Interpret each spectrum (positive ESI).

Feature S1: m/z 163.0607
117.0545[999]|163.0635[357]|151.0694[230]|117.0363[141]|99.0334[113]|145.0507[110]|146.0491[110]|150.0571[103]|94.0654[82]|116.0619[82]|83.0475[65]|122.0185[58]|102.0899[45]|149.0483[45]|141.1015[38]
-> The ion is C6H11O5+. (p = 0.98). RT = 298 s.
Assigned peaks: 117.0545: C5H9O3+

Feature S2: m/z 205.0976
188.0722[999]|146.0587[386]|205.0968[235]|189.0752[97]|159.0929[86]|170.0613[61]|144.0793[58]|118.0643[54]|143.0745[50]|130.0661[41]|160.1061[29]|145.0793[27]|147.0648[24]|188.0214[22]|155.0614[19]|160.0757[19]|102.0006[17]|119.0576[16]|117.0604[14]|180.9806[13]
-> Putatively Tryptophan (C11H12N2O2, [M+H]+): NC(Cc1c[nH]c2ccccc12)C(=O)O The spectrum does not separate it from O=C(O)CNCc1c[nH]c2ccccc12. Class: Indoles and derivatives. RT = 110 s.
Assigned peaks: 205.0968: C11H13N2O2+ (precursor); 160.0757: C10H10NO+; 146.0587: C9H8NO+; 118.0643: C8H8N+

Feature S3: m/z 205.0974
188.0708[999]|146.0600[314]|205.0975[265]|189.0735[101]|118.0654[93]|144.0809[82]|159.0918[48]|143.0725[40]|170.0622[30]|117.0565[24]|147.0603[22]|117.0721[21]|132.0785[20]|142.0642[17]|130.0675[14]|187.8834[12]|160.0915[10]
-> Tryptophan, C11H12N2O2, [M+H]+, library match (level 2). SMILES NC(Cc1c[nH]c2ccccc12)C(=O)O Alternative with the same formula: O=C(O)CNCc1c[nH]c2ccccc12. Class: Organoheterocyclic compounds / Indoles and derivatives. RT = 108 s.
Assigned peaks: 205.0975: C11H13N2O2+ (precursor); 188.0708: C11H10NO2+; 159.0918: C10H11N2+; 146.0600: C9H8NO+; 144.0809: C10H10N+; 142.0642: C10H8N+; 118.0654: C8H8N+

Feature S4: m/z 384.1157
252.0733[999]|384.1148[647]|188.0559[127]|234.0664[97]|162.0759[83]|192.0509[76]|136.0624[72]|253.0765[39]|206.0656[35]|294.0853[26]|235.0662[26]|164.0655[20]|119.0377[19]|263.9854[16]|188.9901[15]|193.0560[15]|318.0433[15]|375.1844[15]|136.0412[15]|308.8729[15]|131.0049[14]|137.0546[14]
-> S-N6-succinyladenosine, C14H17N5O8, [M+H]+, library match (level 2). SMILES O=C(O)CC(Nc1ncnc2c1ncn2C1OC(CO)C(O)C1O)C(=O)O. Class: Nucleosides, nucleotides, and analogues > Purine nucleosides. RT = 113 s.
Assigned peaks: 384.1148: C14H18N5O8+ (precursor); 252.0733: C9H10N5O4+; 136.0624: C5H6N5+ protonated adenine

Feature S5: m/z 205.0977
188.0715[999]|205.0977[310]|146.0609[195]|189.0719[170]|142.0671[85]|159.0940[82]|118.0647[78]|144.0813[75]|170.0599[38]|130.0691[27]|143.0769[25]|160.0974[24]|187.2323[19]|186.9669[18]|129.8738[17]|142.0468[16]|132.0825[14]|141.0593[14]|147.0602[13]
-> Tryptophan, C11H12N2O2, [M+H]+, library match (level 2). SMILES NC(Cc1c[nH]c2ccccc12)C(=O)O Could also be O=C(O)CNCc1c[nH]c2ccccc12. Belongs to Indoles and derivatives. RT = 111 s.
Assigned peaks: 205.0977: C11H13N2O2+ (precursor); 188.0715: C11H10NO2+; 170.0599: C11H8NO+; 146.0609: C9H8NO+; 144.0813: C10H10N+; 118.0647: C8H8N+

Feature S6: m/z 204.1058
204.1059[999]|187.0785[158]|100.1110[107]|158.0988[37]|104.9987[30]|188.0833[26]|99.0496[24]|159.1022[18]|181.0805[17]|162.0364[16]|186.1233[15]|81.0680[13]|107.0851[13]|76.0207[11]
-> Likely formula C9H17NO2S ([M+H]+, ion C9H18NO2S+). Class: Carboxylic acids and derivatives. (p = 0.96). RT = 249 s.
Possible structures for C9H17NO2S [M+H]+ (probability): 2-pentyl-1,3-thiazolidine-4-carboxylic acid, CCCCCC1NC(C(=O)O)CS1 0.25; 2-pentan-2-yl-1,3-thiazolidine-4-carboxylic acid, CCCC(C)C1NC(C(=O)O)CS1 0.10; CC(C)CCC1NC(C(=O)O)CS1 (in silico) 0.06; none of these 0.59
Assigned peaks: 204.1059: C9H18NO2S+ (precursor); 187.0785: C9H15O2S+; 158.0988: C8H16NS+; 107.0851: C8H11+; 100.1110: C6H14N+; 76.0207: C2H6NS+

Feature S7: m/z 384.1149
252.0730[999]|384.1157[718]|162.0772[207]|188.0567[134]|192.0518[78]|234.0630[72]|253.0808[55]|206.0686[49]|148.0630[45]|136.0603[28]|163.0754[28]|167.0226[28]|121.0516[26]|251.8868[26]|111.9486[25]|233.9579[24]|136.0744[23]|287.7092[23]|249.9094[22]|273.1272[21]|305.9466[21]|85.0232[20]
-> Tentative: S-N6-succinyladenosine (C14H17N5O8, [M+H]+), O=C(O)CC(Nc1ncnc2c1ncn2C1OC(CO)C(O)C1O)C(=O)O, or a close isomer. Class: Nucleosides, nucleotides, and analogues > Purine nucleosides. RT = 118 s.
Assigned peaks: 384.1157: C14H18N5O8+ (precursor); 252.0730: C9H10N5O4+; 192.0518: C7H6N5O2+; 188.0567: C8H6N5O+; 162.0772: C7H8N5+; 136.0603: C4H10NO4+

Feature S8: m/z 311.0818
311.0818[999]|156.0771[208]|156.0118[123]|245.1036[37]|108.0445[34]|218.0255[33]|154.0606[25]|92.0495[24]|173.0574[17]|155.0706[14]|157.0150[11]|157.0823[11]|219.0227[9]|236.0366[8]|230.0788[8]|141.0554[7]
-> [M+H]+ of Sulfadimethoxine (C12H14N4O4S); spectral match. COc1cc(NS(=O)(=O)c2ccc(N)cc2)nc(OC)n1 Could also be Sulfadoxine (COc1ncnc(NS(=O)(=O)c2ccc(N)cc2)c1OC). Class: Benzenoids > Benzene and substituted derivatives. RT = 291 s.
Assigned peaks: 311.0818: C12H15N4O4S+ (precursor); 245.1036: C12H13N4O2+; 236.0366: C11H10NO3S+; 156.0771: C6H10N3O2+; 156.0118: C6H6NO2S+; 155.0706: C8H11O3+; 154.0606: C6H8N3O2+; 108.0445: C6H6NO+; 92.0495: C6H6N+

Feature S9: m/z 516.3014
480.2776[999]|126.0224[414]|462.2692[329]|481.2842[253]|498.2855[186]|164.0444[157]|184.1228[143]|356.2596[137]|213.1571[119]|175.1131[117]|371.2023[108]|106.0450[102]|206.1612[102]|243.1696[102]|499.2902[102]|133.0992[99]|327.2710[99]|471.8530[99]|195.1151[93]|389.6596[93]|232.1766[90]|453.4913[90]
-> Likely formula C26H45NO7S ([M+H]+, ion C26H46NO7S+). Class: Steroids and steroid derivatives. (p = 0.95). RT = 301 s.
Possible structures for C26H45NO7S [M+H]+ (probability): taurohyocholic acid, CC(CCC(=O)NCCS(=O)(=O)O)C1CCC2C3C(O)C(O)C4CC(O)CCC4(C)C3CCC12C 0.07; CC(CCC(=O)NCCS(=O)(=O)O)C1CCC2C3(O)CCC4CC(O)CCC4(C)C3CC(O)C12C 0.07; CC(CC(O)C(=O)NCCS(=O)(=O)O)C1CCC2C3C(O)CC4CC(O)CCC4(C)C3CCC12C 0.04; Taurocholic acid, CC(CCC(=O)NCCS(=O)(=O)O)C1CCC2C3C(O)CC4CC(O)CCC4(C)C3CC(O)C12C 0.04; none of these 0.78
Assigned peaks: 498.2855: C26H44NO6S+; 481.2842: C26H43NO5S+•; 480.2776: C26H42NO5S+; 462.2692: C26H40NO4S+; 371.2023: C23H31O2S+; 327.2710: C20H39OS+; 195.1151: C15H15+; 126.0224: C2H8NO3S+

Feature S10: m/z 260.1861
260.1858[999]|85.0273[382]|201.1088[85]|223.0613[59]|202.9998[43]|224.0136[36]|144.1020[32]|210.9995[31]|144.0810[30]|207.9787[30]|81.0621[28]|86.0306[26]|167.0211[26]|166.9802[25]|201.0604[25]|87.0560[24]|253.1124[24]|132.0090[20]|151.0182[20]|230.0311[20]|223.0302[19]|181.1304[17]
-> The ion is C13H26NO4+. (p = 0.99). RT = 241 s.
Assigned peaks: 260.1858: C13H26NO4+ (precursor); 144.1020: C7H14NO2+; 144.0810: C10H10N+; 85.0273: C4H5O2+

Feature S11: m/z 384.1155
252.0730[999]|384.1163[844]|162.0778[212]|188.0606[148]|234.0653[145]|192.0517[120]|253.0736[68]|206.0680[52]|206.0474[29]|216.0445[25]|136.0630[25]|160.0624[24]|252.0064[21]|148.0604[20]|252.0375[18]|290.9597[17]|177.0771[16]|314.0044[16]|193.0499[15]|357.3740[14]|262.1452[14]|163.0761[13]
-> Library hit: S-N6-succinyladenosine; C14H17N5O8; [M+H]+; O=C(O)CC(Nc1ncnc2c1ncn2C1OC(CO)C(O)C1O)C(=O)O. Class: Purine nucleosides. RT = 114 s.
Assigned peaks: 384.1163: C14H18N5O8+ (precursor); 252.0730: C9H10N5O4+; 192.0517: C7H6N5O2+; 162.0778: C7H8N5+

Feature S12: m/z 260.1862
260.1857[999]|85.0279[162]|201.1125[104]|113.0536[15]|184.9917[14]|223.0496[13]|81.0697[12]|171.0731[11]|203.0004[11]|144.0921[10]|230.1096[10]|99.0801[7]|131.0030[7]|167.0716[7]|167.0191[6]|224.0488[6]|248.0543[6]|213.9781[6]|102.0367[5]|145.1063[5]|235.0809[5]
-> The ion is C13H26NO4+. (p = 0.98). RT = 240 s.
Assigned peaks: 260.1857: C13H26NO4+ (precursor); 201.1125: C10H17O4+; 99.0801: C6H11O+; 85.0279: C4H5O2+; 81.0697: C6H9+

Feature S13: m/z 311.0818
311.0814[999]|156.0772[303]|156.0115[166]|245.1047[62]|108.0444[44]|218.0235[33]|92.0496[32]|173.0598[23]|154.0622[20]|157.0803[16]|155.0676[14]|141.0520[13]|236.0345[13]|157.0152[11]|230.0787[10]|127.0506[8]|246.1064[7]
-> Neutral formula C12H14N4O4S ([M+H]+); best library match Sulfadimethoxine, SMILES COc1cc(NS(=O)(=O)c2ccc(N)cc2)nc(OC)n1. Alternative with the same formula: Sulfadoxine (COc1ncnc(NS(=O)(=O)c2ccc(N)cc2)c1OC). Class: Benzene and substituted derivatives. RT = 290 s.
Assigned peaks: 311.0814: C12H15N4O4S+ (precursor); 218.0235: C6H8N3O4S+; 156.0772: C6H10N3O2+; 156.0115: C6H6NO2S+; 127.0506: C5H7N2O2+; 108.0444: C6H6NO+; 92.0496: C6H6N+

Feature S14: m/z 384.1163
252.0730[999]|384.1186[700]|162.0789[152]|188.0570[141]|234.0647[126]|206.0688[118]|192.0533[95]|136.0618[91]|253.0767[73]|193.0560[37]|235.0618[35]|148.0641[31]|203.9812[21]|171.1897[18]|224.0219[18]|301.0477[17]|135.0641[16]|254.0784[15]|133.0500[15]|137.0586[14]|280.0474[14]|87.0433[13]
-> S-N6-succinyladenosine, C14H17N5O8, [M+H]+, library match (level 2). SMILES O=C(O)CC(Nc1ncnc2c1ncn2C1OC(CO)C(O)C1O)C(=O)O. Compound class: Nucleosides, nucleotides, and analogues > Purine nucleosides. RT = 115 s.
Assigned peaks: 384.1186: C14H18N5O8+ (precursor); 252.0730: C9H10N5O4+; 234.0647: C11H10N2O4+•; 206.0688: C10H10N2O3+•; 188.0570: C8H6N5O+; 162.0789: C9H10N2O+•; 136.0618: C5H6N5+ protonated adenine

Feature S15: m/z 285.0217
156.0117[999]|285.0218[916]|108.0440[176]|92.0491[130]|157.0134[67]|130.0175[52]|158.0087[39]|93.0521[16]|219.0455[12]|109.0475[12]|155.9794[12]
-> Sulfachloropyridazine, Nc1ccc(S(=O)(=O)Nc2ccc(Cl)nn2)cc1 or a close isomer (C10H9ClN4O2S, [M+H]+). Class: Benzene and substituted derivatives. (p = 0.95). RT = 242 s.
Possible structures for C10H9ClN4O2S [M+H]+ (probability): Sulfachloropyridazine, Nc1ccc(S(=O)(=O)Nc2ccc(Cl)nn2)cc1 0.46; Sulfaclozine, Nc1ccc(S(=O)(=O)Nc2cncc(Cl)n2)cc1 0.04; none of these 0.50
Assigned peaks: 285.0218: C10H10ClN4O2S+ (precursor); 156.0117: C6H6NO2S+; 108.0440: C6H6NO+; 92.0491: C6H6N+

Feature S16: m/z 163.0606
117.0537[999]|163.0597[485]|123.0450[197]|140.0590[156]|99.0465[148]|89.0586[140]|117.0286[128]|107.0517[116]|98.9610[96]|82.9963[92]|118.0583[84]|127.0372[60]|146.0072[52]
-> The ion is C6H11O5+. (p = 0.98). RT = 259 s.
Assigned peaks: 163.0597: C6H11O5+ (precursor); 117.0537: C5H9O3+; 89.0586: C4H9O2+; 82.9963: H3O5+

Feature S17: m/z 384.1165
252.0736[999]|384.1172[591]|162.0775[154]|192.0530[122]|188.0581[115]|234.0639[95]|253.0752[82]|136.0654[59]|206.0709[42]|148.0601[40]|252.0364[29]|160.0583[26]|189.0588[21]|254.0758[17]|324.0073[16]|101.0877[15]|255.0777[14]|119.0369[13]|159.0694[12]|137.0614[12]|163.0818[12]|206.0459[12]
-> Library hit: S-N6-succinyladenosine; C14H17N5O8; [M+H]+; O=C(O)CC(Nc1ncnc2c1ncn2C1OC(CO)C(O)C1O)C(=O)O. (Purine nucleosides). RT = 116 s.
Assigned peaks: 384.1172: C14H18N5O8+ (precursor); 206.0709: C13H8N3+; 192.0530: C9H8N2O3+•; 188.0581: C10H8N2O2+•; 162.0775: C7H8N5+; 148.0601: C5H10NO4+

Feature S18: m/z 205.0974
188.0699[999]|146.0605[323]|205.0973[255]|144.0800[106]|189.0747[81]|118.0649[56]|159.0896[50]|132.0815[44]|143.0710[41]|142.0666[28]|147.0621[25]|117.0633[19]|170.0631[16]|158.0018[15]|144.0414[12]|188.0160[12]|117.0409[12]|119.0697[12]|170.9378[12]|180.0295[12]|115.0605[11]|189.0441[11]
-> Level 2: Tryptophan | C11H12N2O2 | [M+H]+ | c1(CC(N)C(=O)O)c[nH]c2ccccc12 Could also be O=C(O)CNCc1c[nH]c2ccccc12. Class: Organoheterocyclic compounds / Indoles and derivatives. RT = 109 s.
Assigned peaks: 205.0973: C11H13N2O2+ (precursor); 188.0699: C11H10NO2+; 146.0605: C9H8NO+; 144.0800: C10H10N+; 132.0815: C9H10N+; 118.0649: C8H8N+

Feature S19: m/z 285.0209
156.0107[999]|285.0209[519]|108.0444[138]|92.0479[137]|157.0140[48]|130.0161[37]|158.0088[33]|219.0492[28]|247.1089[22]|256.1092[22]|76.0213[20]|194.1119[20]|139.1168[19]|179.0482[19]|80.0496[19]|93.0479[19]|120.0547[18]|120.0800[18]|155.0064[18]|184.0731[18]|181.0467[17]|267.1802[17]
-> Sulfachloropyridazine, Nc1ccc(S(=O)(=O)Nc2ccc(Cl)nn2)cc1 or a close isomer (C10H9ClN4O2S, [M+H]+). Class: Benzene and substituted derivatives. (p = 0.92). RT = 240 s.
Possible structures for C10H9ClN4O2S [M+H]+ (probability): Sulfachloropyridazine, Nc1ccc(S(=O)(=O)Nc2ccc(Cl)nn2)cc1 0.44; Sulfaclozine, Nc1ccc(S(=O)(=O)Nc2cncc(Cl)n2)cc1 0.04; none of these 0.52
Assigned peaks: 285.0209: C10H10ClN4O2S+ (precursor); 156.0107: C6H6NO2S+; 108.0444: C6H6NO+

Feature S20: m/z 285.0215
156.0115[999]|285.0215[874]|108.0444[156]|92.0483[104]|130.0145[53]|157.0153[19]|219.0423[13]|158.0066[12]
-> Sulfachloropyridazine, Nc1ccc(S(=O)(=O)Nc2ccc(Cl)nn2)cc1 or a close isomer (C10H9ClN4O2S, [M+H]+). Class: Benzene and substituted derivatives. (p = 0.95). RT = 241 s.
Possible structures for C10H9ClN4O2S [M+H]+ (probability): Sulfachloropyridazine, Nc1ccc(S(=O)(=O)Nc2ccc(Cl)nn2)cc1 0.46; Sulfaclozine, Nc1ccc(S(=O)(=O)Nc2cncc(Cl)n2)cc1 0.04; none of these 0.50
Assigned peaks: 285.0215: C10H10ClN4O2S+ (precursor); 156.0115: C6H6NO2S+; 108.0444: C6H6NO+; 92.0483: C6H6N+

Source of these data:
Species: Mus musculus
MS platform: maXis
Preparation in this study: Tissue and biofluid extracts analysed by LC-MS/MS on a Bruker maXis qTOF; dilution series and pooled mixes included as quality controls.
Material: fetal liver
Treatment: poly I:C, Streptococcus
Dataset: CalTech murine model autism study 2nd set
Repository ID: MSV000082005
